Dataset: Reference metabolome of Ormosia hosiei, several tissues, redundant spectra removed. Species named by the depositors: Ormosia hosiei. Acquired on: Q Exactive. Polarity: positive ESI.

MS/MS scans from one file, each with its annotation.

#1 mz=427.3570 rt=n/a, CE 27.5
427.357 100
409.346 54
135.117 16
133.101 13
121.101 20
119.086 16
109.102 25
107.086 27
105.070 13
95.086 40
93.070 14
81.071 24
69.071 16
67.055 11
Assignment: Ion formula C29H47O2+; adduct and structure open.
Fragment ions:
- m/z 427.357 C29H47O2+ (precursor)
- m/z 409.346 C29H45O+ (H2O lost)
- m/z 135.117 C10H15+
- m/z 133.101 C10H13+
- m/z 121.101 C9H13+
- m/z 119.086 C9H11+
- m/z 109.102 C8H13+
- m/z 107.086 C8H11+
- m/z 105.070 C8H9+
- m/z 95.086 C7H11+
- m/z 93.070 C7H9+
- m/z 81.071 C6H9+
- m/z 69.071 C5H9+
- m/z 67.055 C5H7+

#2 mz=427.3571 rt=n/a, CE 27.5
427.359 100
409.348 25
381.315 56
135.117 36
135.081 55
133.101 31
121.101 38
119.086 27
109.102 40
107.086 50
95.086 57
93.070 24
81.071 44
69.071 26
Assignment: Ion formula C29H47O2+; adduct and structure open.
Fragment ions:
- m/z 427.359 C29H47O2+ (precursor)
- m/z 409.348 C29H45O+ (H2O lost)
- m/z 381.315 C27H41O+ (C2H6O lost)
- m/z 135.117 C10H15+
- m/z 135.081 C9H11O+
- m/z 133.101 C10H13+
- m/z 121.101 C9H13+
- m/z 119.086 C9H11+
- m/z 109.102 C8H13+
- m/z 107.086 C8H11+
- m/z 95.086 C7H11+
- m/z 93.070 C7H9+
- m/z 81.071 C6H9+
- m/z 69.071 C5H9+

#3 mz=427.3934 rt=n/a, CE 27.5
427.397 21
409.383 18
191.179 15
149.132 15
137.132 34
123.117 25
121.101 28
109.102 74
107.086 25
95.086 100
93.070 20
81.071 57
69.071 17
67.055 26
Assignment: C30H51O+; most likely C30H50O as [M+H]+. No structure assigned. Likely class: Prenol lipids.
Fragment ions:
- m/z 427.397 C30H51O+ (precursor)
- m/z 409.383 C30H49+ (H2O lost)
- m/z 191.179 C14H23+
- m/z 149.132 C11H17+
- m/z 137.132 C10H17+
- m/z 123.117 C9H15+
- m/z 121.101 C9H13+
- m/z 109.102 C8H13+
- m/z 107.086 C8H11+
- m/z 95.086 C7H11+
- m/z 93.070 C7H9+
- m/z 81.071 C6H9+
- m/z 69.071 C5H9+
- m/z 67.055 C5H7+
Possible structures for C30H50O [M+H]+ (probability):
- Friedelin, CC1C(=O)CCC2C1(C)CCC1C2(C)CCC2(C)C3CC(C)(C)CCC3(C)CCC12C: 0.48
- Germanicol, CC1(C)C=C2C3CCC4C5(C)CCC(O)C(C)(C)C5CCC4(C)C3(C)CCC2(C)CC1: 0.08
- CC1C(=O)CCC2C1(C)CCC1(C)C3(C)CCC4(C)CCC(C)(C)CC4C3CCC21C: 0.05
- CC1CC(C)(C)CC2C1CCC1(C)C3CCC4(C)C(C)C(=O)CCC4C3(C)CCC21C: 0.03
- not listed: 0.36

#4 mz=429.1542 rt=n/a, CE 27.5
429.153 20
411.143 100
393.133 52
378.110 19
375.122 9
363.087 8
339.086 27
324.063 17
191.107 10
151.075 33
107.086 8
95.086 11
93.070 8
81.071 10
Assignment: Ion formula C23H25O8+; adduct and structure open.
Fragment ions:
- m/z 429.153 C23H25O8+ (precursor)
- m/z 411.143 C23H23O7+ (H2O lost)
- m/z 393.133 C23H21O6+ (2 H2O lost)
- m/z 378.110 C22H18O6+•
- m/z 375.122 C23H19O5+ (3 H2O lost)
- m/z 363.087 C21H15O6+ (C2H10O2 lost)
- m/z 339.086 C19H15O6+ (C4H10O2 lost)
- m/z 324.063 C18H12O6+•
- m/z 191.107 C12H15O2+
- m/z 151.075 C9H11O2+
- m/z 107.086 C8H11+
- m/z 95.086 C7H11+
- m/z 93.070 C7H9+
- m/z 81.071 C6H9+

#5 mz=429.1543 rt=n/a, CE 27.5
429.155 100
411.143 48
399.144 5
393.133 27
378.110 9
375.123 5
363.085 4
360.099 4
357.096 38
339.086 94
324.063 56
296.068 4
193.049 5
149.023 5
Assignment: Ion formula C23H25O8+; adduct and structure open.
Fragment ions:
- m/z 429.155 C23H25O8+ (precursor)
- m/z 411.143 C23H23O7+ (H2O lost)
- m/z 399.144 C22H23O7+ (CH2O lost)
- m/z 393.133 C23H21O6+ (2 H2O lost)
- m/z 378.110 C22H18O6+•
- m/z 375.123 C23H19O5+ (3 H2O lost)
- m/z 357.096 C19H17O7+ (C4H8O lost)
- m/z 339.086 C19H15O6+ (C4H10O2 lost)
- m/z 324.063 C18H12O6+•
- m/z 193.049 C10H9O4+
- m/z 149.023 C8H5O3+

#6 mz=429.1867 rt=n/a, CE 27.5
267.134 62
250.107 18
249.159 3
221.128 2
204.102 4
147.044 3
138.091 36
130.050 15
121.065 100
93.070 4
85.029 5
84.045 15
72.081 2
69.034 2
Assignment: C19H29N2O9+; most likely C19H28N2O9 as [M+H]+. No structure assigned.
Fragment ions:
- m/z 267.134 C13H19N2O4+ (C6H10O5 lost)
- m/z 250.107 C13H16NO4+ (C6H13NO5 lost)
- m/z 204.102 C12H14NO2+
- m/z 138.091 C8H12NO+
- m/z 130.050 C5H8NO3+
- m/z 121.065 C8H9O+
- m/z 85.029 C4H5O2+
- m/z 84.045 C4H6NO+
Possible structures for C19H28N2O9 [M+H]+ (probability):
- NC(CCC(=O)NCCc1ccc(OC2OC(CO)C(O)C(O)C2O)cc1)C(=O)O (in silico): 0.18
- NC(=O)CCC(NCCc1ccc(OC2OC(CO)C(O)C(O)C2O)cc1)C(=O)O (in silico): 0.04
- not listed: 0.78

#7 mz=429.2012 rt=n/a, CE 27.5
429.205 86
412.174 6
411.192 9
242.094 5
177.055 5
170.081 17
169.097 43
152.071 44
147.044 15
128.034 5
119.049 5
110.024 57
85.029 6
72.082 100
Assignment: C23H29N2O6+; most likely C23H28N2O6 as [M+H]+. No structure assigned.
Fragment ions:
- m/z 429.205 C23H29N2O6+ (precursor)
- m/z 412.174 C23H26NO6+ (NH3 lost)
- m/z 411.192 C23H27N2O5+ (H2O lost)
- m/z 177.055 C10H9O3+
- m/z 170.081 C8H12NO3+
- m/z 169.097 C8H13N2O2+
- m/z 152.071 C8H10NO2+
- m/z 147.044 C9H7O2+
- m/z 128.034 C5H6NO3+
- m/z 119.049 C8H7O+
- m/z 110.024 C5H4NO2+
- m/z 85.029 C4H5O2+
- m/z 72.082 C4H10N+

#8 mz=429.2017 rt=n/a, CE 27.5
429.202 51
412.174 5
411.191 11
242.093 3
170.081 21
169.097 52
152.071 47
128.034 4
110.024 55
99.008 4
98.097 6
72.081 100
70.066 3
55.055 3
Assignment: C23H29N2O6+; most likely C23H28N2O6 as [M+H]+. No structure assigned.
Fragment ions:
- m/z 429.202 C23H29N2O6+ (precursor)
- m/z 412.174 C23H26NO6+ (NH3 lost)
- m/z 411.191 C23H27N2O5+ (H2O lost)
- m/z 170.081 C8H12NO3+
- m/z 169.097 C8H13N2O2+
- m/z 152.071 C8H10NO2+
- m/z 128.034 C5H6NO3+
- m/z 110.024 C5H4NO2+
- m/z 98.097 C6H12N+
- m/z 72.081 C4H10N+

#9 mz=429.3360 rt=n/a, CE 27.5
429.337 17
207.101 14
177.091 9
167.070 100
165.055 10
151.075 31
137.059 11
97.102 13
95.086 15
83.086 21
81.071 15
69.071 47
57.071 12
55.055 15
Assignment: Ion formula C28H45O3+; adduct and structure open. Likely class: Prenol lipids.
Fragment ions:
- m/z 429.337 C28H45O3+ (precursor)
- m/z 207.101 C12H15O3+
- m/z 177.091 C11H13O2+
- m/z 167.070 C9H11O3+
- m/z 165.055 C9H9O3+
- m/z 151.075 C9H11O2+
- m/z 137.059 C8H9O2+
- m/z 97.102 C7H13+
- m/z 95.086 C7H11+
- m/z 83.086 C6H11+
- m/z 81.071 C6H9+
- m/z 69.071 C5H9+
- m/z 57.071 C4H9+
- m/z 55.055 C4H7+

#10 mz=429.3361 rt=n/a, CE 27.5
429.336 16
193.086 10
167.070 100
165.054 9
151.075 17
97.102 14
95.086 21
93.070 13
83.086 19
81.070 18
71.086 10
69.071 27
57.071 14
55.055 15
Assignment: Ion formula C28H45O3+; adduct and structure open.
Fragment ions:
- m/z 429.336 C28H45O3+ (precursor)
- m/z 193.086 C11H13O3+
- m/z 167.070 C9H11O3+
- m/z 165.054 C9H9O3+
- m/z 151.075 C9H11O2+
- m/z 97.102 C7H13+
- m/z 95.086 C7H11+
- m/z 93.070 C7H9+
- m/z 83.086 C6H11+
- m/z 81.070 C6H9+
- m/z 71.086 C5H11+
- m/z 69.071 C5H9+
- m/z 57.071 C4H9+
- m/z 55.055 C4H7+

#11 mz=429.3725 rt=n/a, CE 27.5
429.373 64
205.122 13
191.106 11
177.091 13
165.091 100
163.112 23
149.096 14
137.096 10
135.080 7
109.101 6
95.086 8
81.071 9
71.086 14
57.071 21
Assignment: Ion formula C29H49O2+; adduct and structure open.
Fragment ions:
- m/z 429.373 C29H49O2+ (precursor)
- m/z 205.122 C13H17O2+
- m/z 191.106 C12H15O2+
- m/z 177.091 C11H13O2+
- m/z 165.091 C10H13O2+
- m/z 163.112 C11H15O+
- m/z 149.096 C10H13O+
- m/z 137.096 C9H13O+
- m/z 135.080 C9H11O+
- m/z 109.101 C8H13+
- m/z 95.086 C7H11+
- m/z 81.071 C6H9+
- m/z 71.086 C5H11+
- m/z 57.071 C4H9+

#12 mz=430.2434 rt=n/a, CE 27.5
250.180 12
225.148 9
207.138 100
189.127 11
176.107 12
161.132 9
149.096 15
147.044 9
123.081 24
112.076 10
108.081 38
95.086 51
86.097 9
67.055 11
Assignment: Ion formula C21H36NO8+; adduct and structure open.
Fragment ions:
- m/z 250.180 C15H24NO2+ (C6H12O6 lost)
- m/z 225.148 C13H21O3+
- m/z 207.138 C13H19O2+
- m/z 189.127 C13H17O+
- m/z 176.107 C11H14NO+
- m/z 161.132 C12H17+
- m/z 149.096 C10H13O+
- m/z 147.044 C9H7O2+
- m/z 123.081 C8H11O+
- m/z 112.076 C6H10NO+
- m/z 108.081 C7H10N+
- m/z 95.086 C7H11+
- m/z 86.097 C5H12N+
- m/z 67.055 C5H7+

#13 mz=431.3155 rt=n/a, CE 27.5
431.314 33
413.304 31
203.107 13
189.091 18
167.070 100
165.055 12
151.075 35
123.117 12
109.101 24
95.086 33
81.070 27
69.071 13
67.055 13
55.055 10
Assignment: Ion formula C27H43O4+; adduct and structure open.
Fragment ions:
- m/z 431.314 C27H43O4+ (precursor)
- m/z 413.304 C27H41O3+ (H2O lost)
- m/z 203.107 C13H15O2+
- m/z 189.091 C12H13O2+
- m/z 167.070 C9H11O3+
- m/z 165.055 C9H9O3+
- m/z 151.075 C9H11O2+
- m/z 123.117 C9H15+
- m/z 109.101 C8H13+
- m/z 95.086 C7H11+
- m/z 81.070 C6H9+
- m/z 69.071 C5H9+
- m/z 67.055 C5H7+
- m/z 55.055 C4H7+

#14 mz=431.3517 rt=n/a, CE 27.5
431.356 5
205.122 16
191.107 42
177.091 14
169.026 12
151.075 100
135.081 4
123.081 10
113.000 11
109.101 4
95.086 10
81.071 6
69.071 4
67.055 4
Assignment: Ion formula C28H47O3+; adduct and structure open.
Fragment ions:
- m/z 431.356 C28H47O3+ (precursor)
- m/z 205.122 C13H17O2+
- m/z 191.107 C12H15O2+
- m/z 177.091 C11H13O2+
- m/z 151.075 C9H11O2+
- m/z 123.081 C8H11O+
- m/z 95.086 C7H11+
- m/z 81.071 C6H9+
- m/z 69.071 C5H9+
- m/z 67.055 C5H7+

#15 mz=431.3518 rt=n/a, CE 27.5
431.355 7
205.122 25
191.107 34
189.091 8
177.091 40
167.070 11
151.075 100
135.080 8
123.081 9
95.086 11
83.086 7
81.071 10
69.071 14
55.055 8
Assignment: Ion formula C28H47O3+; adduct and structure open. Likely class: Prenol lipids.
Fragment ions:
- m/z 431.355 C28H47O3+ (precursor)
- m/z 205.122 C13H17O2+
- m/z 191.107 C12H15O2+
- m/z 189.091 C12H13O2+
- m/z 177.091 C11H13O2+
- m/z 167.070 C9H11O3+
- m/z 151.075 C9H11O2+
- m/z 135.080 C9H11O+
- m/z 123.081 C8H11O+
- m/z 95.086 C7H11+
- m/z 83.086 C6H11+
- m/z 81.071 C6H9+
- m/z 69.071 C5H9+
- m/z 55.055 C4H7+

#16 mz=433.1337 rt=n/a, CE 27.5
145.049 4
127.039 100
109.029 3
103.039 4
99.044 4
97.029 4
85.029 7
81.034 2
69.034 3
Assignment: C18H25O12+; most likely C18H24O12 as [M+H]+. No structure assigned.
Fragment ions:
- m/z 145.049 C6H9O4+
- m/z 127.039 C6H7O3+
- m/z 103.039 C4H7O3+
- m/z 85.029 C4H5O2+
Possible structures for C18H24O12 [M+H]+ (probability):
- Licoagroside B, Cc1occc(=O)c1OC1OC(COC(=O)CC(C)(O)CC(=O)O)C(O)C(O)C1O: 0.30
- not listed: 0.70

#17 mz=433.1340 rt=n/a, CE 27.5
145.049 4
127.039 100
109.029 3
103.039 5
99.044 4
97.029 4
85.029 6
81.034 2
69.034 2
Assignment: C18H25O12+; most likely C18H24O12 as [M+H]+. No structure assigned.
Fragment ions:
- m/z 127.039 C6H7O3+
- m/z 103.039 C4H7O3+
- m/z 85.029 C4H5O2+
Possible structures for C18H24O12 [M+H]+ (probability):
- Licoagroside B, Cc1occc(=O)c1OC1OC(COC(=O)CC(C)(O)CC(=O)O)C(O)C(O)C1O: 0.30
- not listed: 0.70

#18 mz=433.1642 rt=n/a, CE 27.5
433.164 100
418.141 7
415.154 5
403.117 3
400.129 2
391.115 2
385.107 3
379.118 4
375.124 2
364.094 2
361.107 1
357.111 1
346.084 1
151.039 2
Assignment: Ion formula C26H25O6+; adduct and structure open.
Fragment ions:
- m/z 433.164 C26H25O6+ (precursor)
- m/z 418.141 C25H22O6+•
- m/z 415.154 C26H23O5+ (H2O lost)
- m/z 403.117 C24H19O6+ (C2H6 lost)
- m/z 385.107 C24H17O5+ (C2H8O lost)
- m/z 379.118 C22H19O6+ (C4H6 lost)
- m/z 375.124 C23H19O5+ (C3H6O lost)
- m/z 364.094 C21H16O6+•
- m/z 361.107 C22H17O5+ (C4H8O lost)
- m/z 346.084 C21H14O5+•
- m/z 151.039 C8H7O3+

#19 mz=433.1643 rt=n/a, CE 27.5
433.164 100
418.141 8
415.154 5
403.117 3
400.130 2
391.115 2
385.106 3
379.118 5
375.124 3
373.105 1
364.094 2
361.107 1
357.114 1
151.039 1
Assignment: Ion formula C26H25O6+; adduct and structure open.
Fragment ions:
- m/z 433.164 C26H25O6+ (precursor)
- m/z 418.141 C25H22O6+•
- m/z 415.154 C26H23O5+ (H2O lost)
- m/z 403.117 C24H19O6+ (C2H6 lost)
- m/z 400.130 C25H20O5+•
- m/z 385.106 C24H17O5+ (C2H8O lost)
- m/z 379.118 C22H19O6+ (C4H6 lost)
- m/z 375.124 C23H19O5+ (C3H6O lost)
- m/z 364.094 C21H16O6+•
- m/z 361.107 C22H17O5+ (C4H8O lost)
- m/z 151.039 C8H7O3+

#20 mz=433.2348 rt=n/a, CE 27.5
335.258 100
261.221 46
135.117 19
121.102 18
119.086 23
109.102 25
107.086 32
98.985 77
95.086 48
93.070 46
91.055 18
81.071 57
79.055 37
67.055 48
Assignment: C21H38O7P+; most likely C21H37O7P as [M+H]+. No structure assigned.
Fragment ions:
- m/z 335.258 C21H35O3+ (H3PO4 lost)
- m/z 261.221 C18H29O+ (C3H9O6P lost)
- m/z 135.117 C10H15+
- m/z 121.102 C9H13+
- m/z 119.086 C9H11+
- m/z 109.102 C8H13+
- m/z 107.086 C8H11+
- m/z 98.985 H4O4P+
- m/z 95.086 C7H11+
- m/z 93.070 C7H9+
- m/z 91.055 C7H7+
- m/z 81.071 C6H9+
- m/z 79.055 C6H7+
- m/z 67.055 C5H7+

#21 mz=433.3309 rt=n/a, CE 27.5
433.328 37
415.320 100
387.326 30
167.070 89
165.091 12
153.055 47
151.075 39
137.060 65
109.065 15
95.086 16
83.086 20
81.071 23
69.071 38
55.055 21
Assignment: Ion formula C27H45O4+; adduct and structure open.
Fragment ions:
- m/z 433.328 C27H45O4+ (precursor)
- m/z 415.320 C27H43O3+ (H2O lost)
- m/z 387.326 C26H43O2+ (CH2O2 lost)
- m/z 167.070 C9H11O3+
- m/z 165.091 C10H13O2+
- m/z 153.055 C8H9O3+
- m/z 151.075 C9H11O2+
- m/z 137.060 C8H9O2+
- m/z 109.065 C7H9O+
- m/z 95.086 C7H11+
- m/z 83.086 C6H11+
- m/z 81.071 C6H9+
- m/z 69.071 C5H9+
- m/z 55.055 C4H7+

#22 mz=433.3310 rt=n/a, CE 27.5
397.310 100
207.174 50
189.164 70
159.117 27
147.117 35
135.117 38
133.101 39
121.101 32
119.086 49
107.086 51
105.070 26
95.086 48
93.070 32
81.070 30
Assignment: Ion formula C27H45O4+; adduct and structure open.
Fragment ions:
- m/z 397.310 C27H41O2+ (2 H2O lost)
- m/z 207.174 C14H23O+
- m/z 189.164 C14H21+
- m/z 159.117 C12H15+
- m/z 147.117 C11H15+
- m/z 135.117 C10H15+
- m/z 133.101 C10H13+
- m/z 121.101 C9H13+
- m/z 119.086 C9H11+
- m/z 107.086 C8H11+
- m/z 105.070 C8H9+
- m/z 95.086 C7H11+
- m/z 93.070 C7H9+
- m/z 81.070 C6H9+

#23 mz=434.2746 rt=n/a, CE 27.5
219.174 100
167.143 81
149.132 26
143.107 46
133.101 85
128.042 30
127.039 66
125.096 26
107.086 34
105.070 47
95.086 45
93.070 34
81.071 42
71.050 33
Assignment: Ion formula C21H40NO8+; adduct and structure open.
Fragment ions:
- m/z 219.174 C15H23O+
- m/z 167.143 C11H19O+
- m/z 149.132 C11H17+
- m/z 143.107 C8H15O2+
- m/z 133.101 C10H13+
- m/z 127.039 C6H7O3+
- m/z 125.096 C8H13O+
- m/z 107.086 C8H11+
- m/z 105.070 C8H9+
- m/z 95.086 C7H11+
- m/z 93.070 C7H9+
- m/z 81.071 C6H9+
- m/z 71.050 C4H7O+

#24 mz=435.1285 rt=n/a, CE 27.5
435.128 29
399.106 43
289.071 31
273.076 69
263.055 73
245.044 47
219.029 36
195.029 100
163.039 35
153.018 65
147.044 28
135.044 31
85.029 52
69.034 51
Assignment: Ion formula C21H23O10+; adduct and structure open.
Fragment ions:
- m/z 435.128 C21H23O10+ (precursor)
- m/z 399.106 C21H19O8+ (2 H2O lost)
- m/z 289.071 C15H13O6+ (C6H10O4 lost)
- m/z 273.076 C15H13O5+ (C6H10O5 lost)
- m/z 263.055 C13H11O6+ (C8H12O4 lost)
- m/z 245.044 C13H9O5+ (C8H14O5 lost)
- m/z 219.029 C11H7O5+
- m/z 195.029 C9H7O5+
- m/z 163.039 C9H7O3+
- m/z 153.018 C7H5O4+
- m/z 147.044 C9H7O2+
- m/z 135.044 C8H7O2+
- m/z 85.029 C4H5O2+
- m/z 69.034 C4H5O+

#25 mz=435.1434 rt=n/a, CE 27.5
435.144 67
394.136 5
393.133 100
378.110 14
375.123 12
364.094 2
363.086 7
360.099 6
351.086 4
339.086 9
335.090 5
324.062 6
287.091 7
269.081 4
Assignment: Ion formula C25H23O7+; adduct and structure open.
Fragment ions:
- m/z 435.144 C25H23O7+ (precursor)
- m/z 393.133 C23H21O6+ (C2H2O lost)
- m/z 378.110 C22H18O6+•
- m/z 375.123 C23H19O5+ (C2H4O2 lost)
- m/z 363.086 C21H15O6+ (C4H8O lost)
- m/z 339.086 C19H15O6+ (C6H8O lost)
- m/z 335.090 C20H15O5+ (C5H8O2 lost)
- m/z 287.091 C16H15O5+ (C9H8O2 lost)
- m/z 269.081 C16H13O4+ (C9H10O3 lost)

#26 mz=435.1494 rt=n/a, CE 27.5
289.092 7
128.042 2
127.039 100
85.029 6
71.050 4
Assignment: C18H27O12+; most likely C18H26O12 as [M+H]+. No structure assigned.
Fragment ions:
- m/z 289.092 C12H17O8+ (C6H10O4 lost)
- m/z 127.039 C6H7O3+
- m/z 85.029 C4H5O2+
Possible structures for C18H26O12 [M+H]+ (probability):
- Cc1occc(=O)c1OC1OC(COC2OC(C)C(O)C(O)C2O)C(O)C(O)C1O (in silico): 0.10
- not listed: 0.90

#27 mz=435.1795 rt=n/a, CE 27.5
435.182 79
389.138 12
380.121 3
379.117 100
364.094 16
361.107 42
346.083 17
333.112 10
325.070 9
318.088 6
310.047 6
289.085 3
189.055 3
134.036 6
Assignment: C26H27O6+; most likely C26H26O6 as [M+H]+. No structure assigned.
Fragment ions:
- m/z 435.182 C26H27O6+ (precursor)
- m/z 389.138 C24H21O5+ (C2H6O lost)
- m/z 379.117 C22H19O6+ (C4H8 lost)
- m/z 364.094 C21H16O6+•
- m/z 361.107 C22H17O5+ (C4H10O lost)
- m/z 346.083 C21H14O5+•
- m/z 333.112 C21H17O4+ (C5H10O2 lost)
- m/z 325.070 C18H13O6+ (C8H14 lost)
Possible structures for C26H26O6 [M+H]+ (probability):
- COc1cc(-c2coc3c4c(c(CC=C(C)C)c(O)c3c2=O)OC(C)(C)C=C4)ccc1O (in silico): 0.04
- COc1ccc(-c2coc3c(CC=C(C)C)c4c(c(O)c3c2=O)C=CC(C)(C)O4)cc1O (in silico): 0.04
- COc1ccc(-c2coc3c4c(c(CC=C(C)C)c(O)c3c2=O)OC(C)(C)C=C4)cc1O (in silico): 0.03
- not listed: 0.89

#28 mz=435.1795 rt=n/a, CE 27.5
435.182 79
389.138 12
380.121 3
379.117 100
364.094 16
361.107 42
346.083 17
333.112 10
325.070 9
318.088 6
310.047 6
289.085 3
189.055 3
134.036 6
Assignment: C26H27O6+; most likely C26H26O6 as [M+H]+. No structure assigned. Likely class: Isoflavonoids.
Fragment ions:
- m/z 435.182 C26H27O6+ (precursor)
- m/z 389.138 C24H21O5+ (C2H6O lost)
- m/z 379.117 C22H19O6+ (C4H8 lost)
- m/z 364.094 C21H16O6+•
- m/z 361.107 C22H17O5+ (C4H10O lost)
- m/z 346.083 C21H14O5+•
- m/z 333.112 C21H17O4+ (C5H10O2 lost)
- m/z 325.070 C18H13O6+ (C8H14 lost)
Possible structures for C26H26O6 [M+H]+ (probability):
- COc1cc(-c2coc3c4c(c(CC=C(C)C)c(O)c3c2=O)OC(C)(C)C=C4)ccc1O (in silico): 0.04
- COc1ccc(-c2coc3c(CC=C(C)C)c4c(c(O)c3c2=O)C=CC(C)(C)O4)cc1O (in silico): 0.04
- COc1ccc(-c2coc3c4c(c(CC=C(C)C)c(O)c3c2=O)OC(C)(C)C=C4)cc1O (in silico): 0.03
- not listed: 0.89

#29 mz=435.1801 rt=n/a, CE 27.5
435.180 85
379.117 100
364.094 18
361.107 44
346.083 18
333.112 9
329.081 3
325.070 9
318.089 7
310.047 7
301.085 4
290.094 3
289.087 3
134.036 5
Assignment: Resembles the [M+H-H2O]+ spectrum of Erysenegalensein J (CC(C)=CCc1c2c(c(O)c3c1OC1Oc4cc(O)ccc4C1(O)C3=O)C=CC(C)(C)O2, m/z 419.1489); the precursor differs by +CH4. Ion formula C26H27O6+. The link is tentative.
Fragment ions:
- m/z 435.180 C26H27O6+ (precursor)
- m/z 379.117 C22H19O6+ (C4H8 lost)
- m/z 364.094 C21H16O6+•
- m/z 361.107 C22H17O5+ (C4H10O lost)
- m/z 346.083 C21H14O5+•
- m/z 333.112 C21H17O4+ (C5H10O2 lost)
- m/z 325.070 C18H13O6+ (C8H14 lost)
- m/z 289.087 C19H13O3+ (C7H14O3 lost)

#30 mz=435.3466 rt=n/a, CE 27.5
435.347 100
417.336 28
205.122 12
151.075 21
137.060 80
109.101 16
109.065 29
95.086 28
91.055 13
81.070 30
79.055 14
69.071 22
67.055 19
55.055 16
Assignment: Ion formula C27H47O4+; adduct and structure open.
Fragment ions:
- m/z 435.347 C27H47O4+ (precursor)
- m/z 417.336 C27H45O3+ (H2O lost)
- m/z 205.122 C13H17O2+
- m/z 151.075 C9H11O2+
- m/z 137.060 C8H9O2+
- m/z 109.101 C8H13+
- m/z 109.065 C7H9O+
- m/z 95.086 C7H11+
- m/z 91.055 C7H7+
- m/z 81.070 C6H9+
- m/z 79.055 C6H7+
- m/z 69.071 C5H9+
- m/z 67.055 C5H7+
- m/z 55.055 C4H7+

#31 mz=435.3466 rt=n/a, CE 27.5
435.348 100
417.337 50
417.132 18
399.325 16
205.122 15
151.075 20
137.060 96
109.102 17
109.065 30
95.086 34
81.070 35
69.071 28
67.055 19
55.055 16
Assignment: Ion formula C27H47O4+; adduct and structure open.
Fragment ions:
- m/z 435.348 C27H47O4+ (precursor)
- m/z 417.337 C27H45O3+ (H2O lost)
- m/z 399.325 C27H43O2+ (2 H2O lost)
- m/z 205.122 C13H17O2+
- m/z 151.075 C9H11O2+
- m/z 137.060 C8H9O2+
- m/z 109.102 C8H13+
- m/z 109.065 C7H9O+
- m/z 95.086 C7H11+
- m/z 81.070 C6H9+
- m/z 69.071 C5H9+
- m/z 67.055 C5H7+
- m/z 55.055 C4H7+

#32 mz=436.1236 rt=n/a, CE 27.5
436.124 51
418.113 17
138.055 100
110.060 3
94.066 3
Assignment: Level 4: C20H22NO10+.
Fragment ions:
- m/z 436.124 C20H22NO10+ (precursor)
- m/z 418.113 C20H20NO9+ (H2O lost)
- m/z 138.055 C7H8NO2+

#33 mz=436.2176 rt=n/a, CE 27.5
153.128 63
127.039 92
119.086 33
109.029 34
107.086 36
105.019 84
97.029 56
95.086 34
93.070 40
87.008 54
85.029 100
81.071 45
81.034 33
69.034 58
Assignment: C19H34NO10+; most likely C19H30O10 as [M+NH4]+. No structure assigned.
Fragment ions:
- m/z 153.128 C10H17O+
- m/z 127.039 C6H7O3+
- m/z 119.086 C9H11+
- m/z 109.029 C6H5O2+
- m/z 107.086 C8H11+
- m/z 105.019 C3H5O4+
- m/z 97.029 C5H5O2+
- m/z 95.086 C7H11+
- m/z 93.070 C7H9+
- m/z 87.008 C3H3O3+
- m/z 85.029 C4H5O2+
- m/z 81.071 C6H9+
- m/z 81.034 C5H5O+
- m/z 69.034 C4H5O+
Possible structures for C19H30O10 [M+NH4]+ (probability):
- CC(C)C1=CC(OC2OC(COC(=O)CC(=O)O)C(O)C(O)C2O)C(C)(O)CC1: 0.10
- CC(C)C1=C(OC2OC(COC(=O)CC(=O)O)C(O)C(O)C2O)CC(C)(O)CC1: 0.04
- not listed: 0.86
